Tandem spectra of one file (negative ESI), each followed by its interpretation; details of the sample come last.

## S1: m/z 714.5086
moz:714.5054, rel_int:100.00, ann:C39H73NO8P- precursor / moz:704.5234, rel_int:2.35 / moz:672.4821, rel_int:1.73 / moz:478.2946, rel_int:3.03, ann:C23H45NO7P- / moz:281.2452, rel_int:27.03, ann:C18H33O2- / moz:279.2317, rel_int:8.24, ann:C18H31O2- / moz:255.2317, rel_int:3.80, ann:C16H31O2- / moz:254.2158, rel_int:2.25 / moz:253.2176, rel_int:46.09, ann:C16H29O2- / moz:251.1981, rel_int:1.90
ID: phosphatidylethanolamine; PE 16:1_18:1; C39H74NO8P; [M-H]-. Observed at 145 s.

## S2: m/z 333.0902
moz:255.1151, rel_int:100.00, ann:C15H15N2O2- loss of CH2O2S / moz:211.1175, rel_int:9.41 / moz:171.0936, rel_int:25.66, ann:C11H11N2- / moz:171.0605, rel_int:7.00, ann:C7H11N2OS- / moz:149.0379, rel_int:52.83 / moz:137.0728, rel_int:9.41, ann:C7H9N2O- / moz:117.0324, rel_int:7.06 / moz:96.0426, rel_int:4.71 / moz:91.0539, rel_int:11.77, ann:C7H7- / moz:74.0060, rel_int:11.77, ann:C2H4NS-
ID: Ion C16H17N2O4S-, likely [M-H]- of C16H18N2O4S; structure open. Estimated probability 0.93. Observed at 167 s.
Structure candidates for C16H18N2O4S [M-H]-, most likely first: benzylpenicillenic acid, CC(C)(S)C(NC=C1N=C(Cc2ccccc2)OC1=O)C(=O)O (0.35) | Penicillin G, CC1(C)SC2C(NC(=O)Cc3ccccc3)C(=O)N2C1C(=O)O (0.19) | benzylpenillic acid, CC1(C)SC2C(C(=O)O)N=C(Cc3ccccc3)N2C1C(=O)O (0.06) | CC1(C)SC(C2N=C(Cc3ccccc3)OC2=O)NC1C(=O)O (0.04) | other (0.36)

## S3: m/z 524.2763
moz:524.2715, rel_int:6.00, ann:C27H43NO7P- precursor / moz:509.2844, rel_int:38.35 / moz:327.2307, rel_int:32.98 / moz:283.2403, rel_int:16.82, ann:C21H31- / moz:282.2456, rel_int:4.80 / moz:281.2503, rel_int:100.00 / moz:153.0010, rel_int:4.80 / moz:134.0530, rel_int:4.80
ID: Lipid: LPE 22:6 (C27H44NO7P, [M-H]-). Observed at 175 s.

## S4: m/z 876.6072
moz:876.5989, rel_int:11.07, ann:C50H87NO9P- precursor / moz:874.6198, rel_int:3.97 / moz:874.5616, rel_int:3.61 / moz:803.5847, rel_int:9.77 / moz:802.5653, rel_int:100.00, ann:C47H81NO7P- loss of C3H6O2 / moz:801.5665, rel_int:5.31 / moz:800.5603, rel_int:21.68 / moz:327.2232, rel_int:9.06
ID: Level 3: C48H84NO7P | [M+CH3COO]- | PC O-40:7 or isomer. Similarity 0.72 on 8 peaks. Observed at 137 s.

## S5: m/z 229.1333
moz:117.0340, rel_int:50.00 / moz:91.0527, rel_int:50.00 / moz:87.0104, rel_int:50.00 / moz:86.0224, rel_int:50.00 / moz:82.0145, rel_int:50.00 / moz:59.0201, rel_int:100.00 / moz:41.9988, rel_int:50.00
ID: Not annotated. Observed at 164 s.

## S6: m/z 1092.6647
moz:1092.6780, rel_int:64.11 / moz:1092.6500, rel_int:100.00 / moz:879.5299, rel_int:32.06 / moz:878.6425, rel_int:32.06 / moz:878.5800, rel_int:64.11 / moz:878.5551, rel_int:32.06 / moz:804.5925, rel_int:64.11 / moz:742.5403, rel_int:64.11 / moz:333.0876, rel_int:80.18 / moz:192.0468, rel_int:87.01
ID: No annotation. Observed at 114 s.

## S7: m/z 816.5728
moz:743.5360, rel_int:7.19 / moz:742.5325, rel_int:100.00, ann:C41H77NO8P- loss of C3H6O2 / moz:730.5318, rel_int:6.83, ann:C40H77NO8P- loss of C4H6O2 / moz:281.2455, rel_int:11.73, ann:C18H33O2- / moz:253.2135, rel_int:5.46
ID: [M+CH3COO]- of PC 34:2, C42H80NO8P. Estimated probability 0.94. Observed at 105 s.

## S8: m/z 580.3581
moz:506.3238, rel_int:77.00, ann:C25H49NO7P- loss of C3H6O2 / moz:281.2455, rel_int:100.00, ann:C18H33O2- / moz:224.0624, rel_int:10.17 / moz:168.0382, rel_int:10.17 / moz:59.0115, rel_int:10.17
ID: The ion is C28H55NO9P-. Class: Glycerophospholipids. Estimated probability 0.97. Observed at 139 s.

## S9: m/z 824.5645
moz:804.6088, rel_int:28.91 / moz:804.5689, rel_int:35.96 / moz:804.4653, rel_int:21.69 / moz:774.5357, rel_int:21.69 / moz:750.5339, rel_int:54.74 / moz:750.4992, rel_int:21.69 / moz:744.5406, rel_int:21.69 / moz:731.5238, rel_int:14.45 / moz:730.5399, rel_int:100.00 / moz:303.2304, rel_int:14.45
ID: Not annotated. Observed at 101 s.

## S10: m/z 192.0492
moz:177.0256, rel_int:3.70 / moz:134.0267, rel_int:4.63 / moz:117.0339, rel_int:3.70 / moz:74.0072, rel_int:100.00, ann:C2H4NS- / moz:71.9928, rel_int:20.34
ID: Ion C10H10NOS-, likely [M-H]- of C10H11NOS; structure open. Estimated probability 0.97. Observed at 127 s.
Structure candidates for C10H11NOS [M-H]-, most likely first: N-ethanethioyl-2-phenylacetamide, CC(=S)NC(=O)Cc1ccccc1 (0.20) | O=C(Cc1ccccc1)NC=CS (in silico) (0.10) | other (0.70)

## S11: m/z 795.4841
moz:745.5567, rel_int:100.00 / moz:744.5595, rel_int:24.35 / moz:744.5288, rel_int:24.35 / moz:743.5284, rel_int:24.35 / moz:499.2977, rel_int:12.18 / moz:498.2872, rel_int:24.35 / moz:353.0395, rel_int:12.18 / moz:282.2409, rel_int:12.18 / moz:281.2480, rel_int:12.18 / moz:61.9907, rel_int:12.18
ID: No annotation. Observed at 57 s.

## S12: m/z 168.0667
moz:166.0475, rel_int:4.24 / moz:150.0568, rel_int:15.56, ann:C8H8NO2- loss of H2O / moz:138.0533, rel_int:20.15 / moz:122.0620, rel_int:100.00, ann:C7H8NO- loss of CH2O2 / moz:121.0535, rel_int:63.82 / moz:120.0445, rel_int:8.58, ann:C7H6NO- loss of CH4O2 / moz:108.0441, rel_int:85.69, ann:C6H6NO- loss of C2H4O2 / moz:107.0372, rel_int:55.18 / moz:92.0515, rel_int:13.96, ann:C6H6N- loss of C2H4O3 / moz:80.0513, rel_int:4.78, ann:C5H6N- loss of C3H4O3
ID: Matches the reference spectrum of pyridoxine. Formula C8H11NO3, ion [M-H]-, structure Cc1ncc(CO)c(CO)c1O. Observed at 93 s.

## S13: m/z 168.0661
moz:150.0569, rel_int:11.88, ann:C8H8NO2- loss of H2O / moz:138.0568, rel_int:14.50, ann:C7H8NO2- loss of CH2O / moz:135.0389, rel_int:4.75 / moz:122.0590, rel_int:100.00 / moz:121.0505, rel_int:34.01 / moz:120.0446, rel_int:10.69, ann:C7H6NO- loss of CH4O2 / moz:108.0443, rel_int:77.59, ann:C6H6NO- loss of C2H4O2 / moz:107.0359, rel_int:56.25 / moz:94.0644, rel_int:4.75, ann:C6H8N- loss of C2H2O3 / moz:92.0516, rel_int:13.92, ann:C6H6N- loss of C2H4O3
ID: Level 2: pyridoxine | C8H11NO3 | [M-H]- | Cc1ncc(CO)c(CO)c1O. Observed at 93 s.

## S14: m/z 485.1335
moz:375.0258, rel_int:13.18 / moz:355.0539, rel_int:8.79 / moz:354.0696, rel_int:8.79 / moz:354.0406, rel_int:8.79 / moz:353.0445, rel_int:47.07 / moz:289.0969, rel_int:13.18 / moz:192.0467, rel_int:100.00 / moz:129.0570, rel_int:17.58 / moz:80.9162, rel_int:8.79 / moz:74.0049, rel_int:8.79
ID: Not annotated. Observed at 55 s.

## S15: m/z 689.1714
moz:689.1645, rel_int:65.82, ann:C32H34N4NaO8S2- precursor / moz:548.1262, rel_int:59.08 / moz:333.0901, rel_int:7.04 / moz:289.1019, rel_int:42.26 / moz:254.2229, rel_int:25.17 / moz:253.2157, rel_int:20.25 / moz:227.1967, rel_int:7.04 / moz:192.0487, rel_int:100.00 / moz:171.0570, rel_int:7.80 / moz:74.0073, rel_int:7.87, ann:C2H4NS-
ID: The ion is C32H34N4NaO8S2-. Another ion of the same compound would help confirm this. Estimated probability 0.96. Observed at 135 s.

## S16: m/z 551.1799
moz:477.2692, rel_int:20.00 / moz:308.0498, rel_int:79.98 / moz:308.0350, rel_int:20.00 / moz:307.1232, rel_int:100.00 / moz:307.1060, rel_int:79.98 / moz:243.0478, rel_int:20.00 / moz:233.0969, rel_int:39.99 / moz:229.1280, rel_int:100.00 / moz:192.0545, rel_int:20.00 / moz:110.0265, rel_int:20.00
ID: Not annotated. Observed at 159 s.

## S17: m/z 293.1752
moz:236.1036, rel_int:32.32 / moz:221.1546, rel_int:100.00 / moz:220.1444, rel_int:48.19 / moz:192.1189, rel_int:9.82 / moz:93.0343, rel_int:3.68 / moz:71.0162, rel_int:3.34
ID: Not annotated. Observed at 58 s.

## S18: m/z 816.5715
moz:794.5251, rel_int:3.41 / moz:770.5563, rel_int:14.33 / moz:744.5448, rel_int:22.27 / moz:743.5406, rel_int:5.66 / moz:742.5294, rel_int:100.00, ann:C41H77NO8P- loss of C3H6O2 / moz:327.2310, rel_int:4.55 / moz:281.2482, rel_int:9.73, ann:C18H33O2- / moz:279.2370, rel_int:3.41 / moz:253.2137, rel_int:5.69
ID: The ion is C44H83NO10P-. Class: Glycerophospholipids. Estimated probability 0.98. Observed at 103 s.

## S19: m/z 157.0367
moz:114.0301, rel_int:9.87, ann:C3H4N3O2- loss of HNCO / moz:97.0035, rel_int:24.88, ann:C3HN2O2- loss of CH4N2O / moz:71.0257, rel_int:11.94, ann:C2H3N2O- loss of C2H2N2O2 / moz:59.0277, rel_int:8.18 / moz:41.9988, rel_int:100.00, ann:CNO- cyanate
ID: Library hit: Allantoin; C4H6N4O3; [M-H]-; NC(=O)NC1NC(=O)NC1=O. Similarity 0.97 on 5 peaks. Observed at 177 s.

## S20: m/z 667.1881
moz:333.0873, rel_int:6.17 / moz:289.0969, rel_int:10.29 / moz:192.0467, rel_int:100.00 / moz:171.0588, rel_int:8.23, ann:C7H11N2OS- / moz:74.0061, rel_int:8.23, ann:C2H4NS-
ID: The ion is C32H35N4O8S2-. Estimated probability 0.98. Observed at 154 s.
Structure candidates for C16H18N2O4S [2M-H]-, most likely first: Penicillin G, CC1(C)SC2C(NC(=O)Cc3ccccc3)C(=O)N2C1C(=O)O (0.30) | benzylpenillic acid, CC1(C)SC2C(C(=O)O)N=C(Cc3ccccc3)N2C1C(=O)O (0.03) | other (0.67)

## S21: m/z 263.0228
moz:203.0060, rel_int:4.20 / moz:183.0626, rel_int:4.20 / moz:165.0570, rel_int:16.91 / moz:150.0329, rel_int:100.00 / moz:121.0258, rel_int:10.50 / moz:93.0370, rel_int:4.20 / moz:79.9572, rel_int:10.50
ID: Ion C9H11O7S-, likely [M-H]- of C9H12O7S; structure open. Estimated probability 0.99. Observed at 44 s.
Structure candidates for C9H12O7S [M-H]-, most likely first: COc1cc(C(O)COS(=O)(=O)O)ccc1O (in silico) (0.14) | 3-methoxy-4-hydroxyphenylglycol sulfate, COc1cc(C(CO)OS(=O)(=O)O)ccc1O (0.13) | COc1cc(C(O)CO)ccc1OS(=O)(=O)O (0.11) | other (0.62)

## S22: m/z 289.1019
moz:192.0466, rel_int:3.01 / moz:171.0642, rel_int:12.49 / moz:117.0370, rel_int:4.01, ann:C5H9OS- / moz:74.0073, rel_int:100.00, ann:C2H4NS- / moz:71.9892, rel_int:4.01
ID: Ion C15H17N2O2S-, likely [M-H]- of C15H18N2O2S; structure open. Estimated probability 0.97. Observed at 134 s.
Structure candidates for C15H18N2O2S [M-H]-, most likely first: CC1(C)CN2C(=O)C(NC(=O)Cc3ccccc3)C2S1 (in silico) (0.20) | other (0.80)

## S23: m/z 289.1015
moz:171.0606, rel_int:8.72, ann:C7H11N2OS- / moz:74.0061, rel_int:100.00, ann:C2H4NS- / moz:71.9940, rel_int:6.86
ID: Ion C15H17N2O2S-, likely [M-H]- of C15H18N2O2S; structure open. Estimated probability 0.98. Observed at 124 s.
Structure candidates for C15H18N2O2S [M-H]-, most likely first: CC1(C)CN2C(=O)C(NC(=O)Cc3ccccc3)C2S1 (in silico) (0.20) | other (0.80)

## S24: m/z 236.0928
moz:164.0710, rel_int:9.54, ann:C9H10NO2- loss of C3H4O2 / moz:147.0446, rel_int:12.72, ann:C9H7O2- loss of C3H7NO2 / moz:133.0688, rel_int:6.36 / moz:103.0556, rel_int:25.59, ann:C8H7- / moz:91.0540, rel_int:59.42, ann:C7H7- / moz:88.0411, rel_int:100.00, ann:C3H6NO2- / moz:73.0314, rel_int:6.36 / moz:44.0148, rel_int:12.72, ann:CH2NO- / moz:43.0184, rel_int:15.89, ann:C2H3O- / moz:41.0040, rel_int:3.18, ann:C2HO-
ID: Level 2: N-lactoyl-phenylalanine | C12H15NO4 | [M-H]- | CC(O)C(=O)NC(Cc1ccccc1)C(=O)O. Observed at 166 s.

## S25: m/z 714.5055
moz:714.5024, rel_int:100.00, ann:C39H73NO8P- precursor / moz:659.4974, rel_int:14.40, ann:C37H72O7P- loss of C2HNO / moz:450.2413, rel_int:2.35 / moz:281.2478, rel_int:45.31, ann:C18H33O2- / moz:279.2343, rel_int:14.29, ann:C18H31O2- / moz:255.2298, rel_int:4.71, ann:C16H31O2- / moz:254.2094, rel_int:2.35, ann:C15H28NO2- / moz:253.2134, rel_int:38.84 / moz:251.1984, rel_int:2.35, ann:C16H27O2- / moz:140.0102, rel_int:2.35, ann:C2H7NO4P-
ID: [M-H]- of PE 16:1_18:1, C39H74NO8P (rule-based lipid annotation). Observed at 40 s.

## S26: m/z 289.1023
moz:192.0465, rel_int:4.36 / moz:171.0568, rel_int:8.34, ann:C10H7N2O- / moz:74.0072, rel_int:100.00, ann:C2H4NS- / moz:71.9916, rel_int:4.36, ann:C2H2NS- / moz:41.9987, rel_int:3.27
ID: Ion C15H17N2O2S-, likely [M-H]- of C15H18N2O2S; structure open. Estimated probability 0.97. Observed at 130 s.
Structure candidates for C15H18N2O2S [M-H]-, most likely first: CC1(C)CN2C(=O)C(NC(=O)Cc3ccccc3)C2S1 (in silico) (0.20) | other (0.80)

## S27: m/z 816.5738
moz:743.5350, rel_int:5.60 / moz:742.5315, rel_int:100.00, ann:C41H77NO8P- loss of C3H6O2 / moz:730.5536, rel_int:11.42 / moz:716.5163, rel_int:3.98 / moz:281.2428, rel_int:5.36 / moz:253.2132, rel_int:5.02
ID: The ion is C44H83NO10P-. Estimated probability 0.98. Observed at 145 s.

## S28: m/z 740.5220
moz:740.5157, rel_int:100.00, ann:C41H75NO8P- precursor / moz:728.5200, rel_int:17.08 / moz:714.5061, rel_int:5.80, ann:C39H73NO8P- loss of C2H2 / moz:690.5114, rel_int:2.55, ann:C37H73NO8P- loss of C4H2 / moz:478.2981, rel_int:4.62 / moz:305.2423, rel_int:4.69 / moz:304.2341, rel_int:3.05 / moz:281.2502, rel_int:20.85, ann:C18H33O2- / moz:279.2296, rel_int:29.66, ann:C18H31O2- / moz:267.2269, rel_int:2.75
ID: [M-H]- of PE 18:1_18:2, C41H76NO8P (rule-based lipid annotation). Chain lengths come from the fragments; sn-positions and double-bond positions are open. Observed at 148 s.

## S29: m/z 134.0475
moz:107.0374, rel_int:100.00, ann:C4H3N4- loss of HCN / moz:92.0273, rel_int:55.27 / moz:68.0264, rel_int:7.76 / moz:66.0100, rel_int:23.29 / moz:65.0126, rel_int:15.53
ID: [M-H]-, C5H5N5, Nc1ncnc2[nH]cnc12, Adenine [level 2]. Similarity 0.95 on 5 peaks. Observed at 154 s.

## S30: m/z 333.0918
moz:192.0486, rel_int:18.25, ann:C10H10NOS- / moz:74.0073, rel_int:100.00, ann:C2H4NS- / moz:71.9904, rel_int:6.05, ann:C2H2NS-
ID: Penicillin G, CC1(C)SC2C(NC(=O)Cc3ccccc3)C(=O)N2C1C(=O)O or a close isomer (C16H18N2O4S, [M-H]-). Estimated probability 0.91. Observed at 134 s.
Structure candidates for C16H18N2O4S [M-H]-, most likely first: Penicillin G, CC1(C)SC2C(NC(=O)Cc3ccccc3)C(=O)N2C1C(=O)O (0.91) | other (0.09)

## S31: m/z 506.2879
moz:281.2478, rel_int:100.00, ann:C18H33O2- / moz:270.0735, rel_int:3.04 / moz:261.0860, rel_int:20.81 / moz:253.2178, rel_int:27.54, ann:C16H29O2- / moz:242.0390, rel_int:3.04 / moz:196.0377, rel_int:6.08, ann:C5H11NO5P- / moz:157.0298, rel_int:3.04 / moz:140.0102, rel_int:6.08, ann:C2H7NO4P- / moz:134.0464, rel_int:23.02, ann:C4H8NO4- / moz:44.9991, rel_int:8.69, ann:CHO2-
ID: Ion C24H45NO8P-, likely [M-H]- of C24H46NO8P; structure open. Estimated probability 0.91. Observed at 167 s.
Structure candidates for C24H46NO8P [M-H]-, most likely first: CCCCCCCCC=CCCCCCCCC(=O)OCC(COP(=O)(O)OCCN)OC=O (in silico) (0.15) | CCCCCCCCC=CCCCCCCCC(=O)OC(COC=O)COP(=O)(O)OCCN (in silico) (0.08) | other (0.77)

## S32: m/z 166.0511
moz:138.0553, rel_int:26.12, ann:C7H8NO2- loss of CO / moz:136.0435, rel_int:11.76 / moz:120.0463, rel_int:6.53, ann:C7H6NO- loss of CH2O2 / moz:108.0458, rel_int:100.00, ann:C6H6NO- loss of C2H2O2 / moz:108.0225, rel_int:5.22 / moz:92.0274, rel_int:13.81 / moz:80.9175, rel_int:68.46 / moz:79.9598, rel_int:13.06 / moz:61.9874, rel_int:81.35 / moz:45.9952, rel_int:11.57
ID: The ion is C8H8NO3-. Class: Pyridines and derivatives. Estimated probability 1.00. Observed at 79 s.

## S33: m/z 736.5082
moz:736.5027, rel_int:34.42, ann:C38H75NO10P- precursor / moz:712.4833, rel_int:29.49 / moz:663.4621, rel_int:9.03, ann:C35H68O9P- loss of C3H7NO / moz:662.4780, rel_int:100.00 / moz:303.2400, rel_int:14.05 / moz:301.2247, rel_int:15.61 / moz:279.2414, rel_int:7.26 / moz:255.2298, rel_int:18.16, ann:C16H31O2- / moz:253.2224, rel_int:7.26 / moz:227.2009, rel_int:40.48, ann:C14H27O2-
ID: Lipid: PC 14:0_14:0 (C36H72NO8P, [M+CH3COO]-). Observed at 150 s.

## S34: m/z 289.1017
moz:192.0486, rel_int:4.93, ann:C10H10NOS- loss of C5H7NO / moz:171.0606, rel_int:16.55, ann:C7H11N2OS- / moz:74.0073, rel_int:100.00, ann:C2H4NS- / moz:71.9904, rel_int:6.57, ann:C2H2NS-
ID: Ion C15H17N2O2S-, likely [M-H]- of C15H18N2O2S; structure open. Estimated probability 0.99. Observed at 126 s.
Structure candidates for C15H18N2O2S [M-H]-, most likely first: CC1(C)CN2C(=O)C(NC(=O)Cc3ccccc3)C2S1 (in silico) (0.20) | other (0.80)

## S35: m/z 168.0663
moz:150.0587, rel_int:14.95 / moz:138.0568, rel_int:18.65, ann:C7H8NO2- loss of CH2O / moz:135.0308, rel_int:6.04 / moz:122.0606, rel_int:100.00, ann:C7H8NO- loss of CH2O2 / moz:121.0552, rel_int:70.12 / moz:120.0493, rel_int:8.95 / moz:108.0457, rel_int:89.36, ann:C6H6NO- loss of C2H4O2 / moz:107.0403, rel_int:50.34 / moz:92.0529, rel_int:15.27
ID: C8H11NO3, seen as [M-H]-. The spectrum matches pyridoxine, Cc1ncc(CO)c(CO)c1O (MSI level 2). Observed at 98 s.

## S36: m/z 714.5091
moz:714.5027, rel_int:100.00, ann:C39H73NO8P- precursor / moz:712.2472, rel_int:2.27 / moz:478.2799, rel_int:4.73 / moz:281.2480, rel_int:28.64, ann:C18H33O2- / moz:279.2321, rel_int:10.06, ann:C18H31O2- / moz:267.2317, rel_int:2.84, ann:C17H31O2- / moz:255.2276, rel_int:4.97 / moz:254.2229, rel_int:2.27 / moz:253.2158, rel_int:43.95, ann:C16H29O2- / moz:251.2007, rel_int:3.84, ann:C16H27O2-
ID: [M-H]- of PE 16:1_18:1, C39H74NO8P (rule-based lipid annotation). Double-bond positions are not determined. Observed at 114 s.

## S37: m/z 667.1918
moz:333.0898, rel_int:6.84 / moz:289.0992, rel_int:9.11 / moz:287.1458, rel_int:4.56 / moz:192.0466, rel_int:100.00 / moz:171.0569, rel_int:4.56, ann:C10H7N2O- / moz:74.0048, rel_int:4.56
ID: The ion is C32H35N4O8S2-. Estimated probability 0.98. Observed at 134 s.
Structure candidates for C16H18N2O4S [2M-H]-, most likely first: Penicillin G, CC1(C)SC2C(NC(=O)Cc3ccccc3)C(=O)N2C1C(=O)O (0.30) | benzylpenillic acid, CC1(C)SC2C(C(=O)O)N=C(Cc3ccccc3)N2C1C(=O)O (0.03) | other (0.67)

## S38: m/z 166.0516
moz:138.0553, rel_int:11.41, ann:C7H8NO2- loss of CO / moz:136.0386, rel_int:10.08, ann:C7H6NO2- loss of CH2O / moz:122.0235, rel_int:5.30, ann:C6H4NO2- loss of C2H4O / moz:108.0444, rel_int:100.00, ann:C6H6NO- loss of C2H2O2 / moz:92.0503, rel_int:8.62, ann:C6H6N- loss of C2H2O3 / moz:92.0274, rel_int:11.54 / moz:80.9188, rel_int:50.68 / moz:79.9560, rel_int:8.22 / moz:61.9885, rel_int:60.74 / moz:45.9952, rel_int:8.62
ID: The ion is C8H8NO3-. Class: Pyridines and derivatives. Estimated probability 1.00. Observed at 80 s.

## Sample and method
Sample origin: Homo sapiens
Acquired on: ABI Sciex 6600 TripleTOF
Preparation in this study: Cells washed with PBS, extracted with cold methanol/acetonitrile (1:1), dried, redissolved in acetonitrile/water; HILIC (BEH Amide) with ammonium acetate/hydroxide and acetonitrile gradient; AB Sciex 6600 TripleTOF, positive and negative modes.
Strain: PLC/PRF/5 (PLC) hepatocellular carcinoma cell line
Genotype: circLARP2 knockout
Material: Cultured cells
Sample: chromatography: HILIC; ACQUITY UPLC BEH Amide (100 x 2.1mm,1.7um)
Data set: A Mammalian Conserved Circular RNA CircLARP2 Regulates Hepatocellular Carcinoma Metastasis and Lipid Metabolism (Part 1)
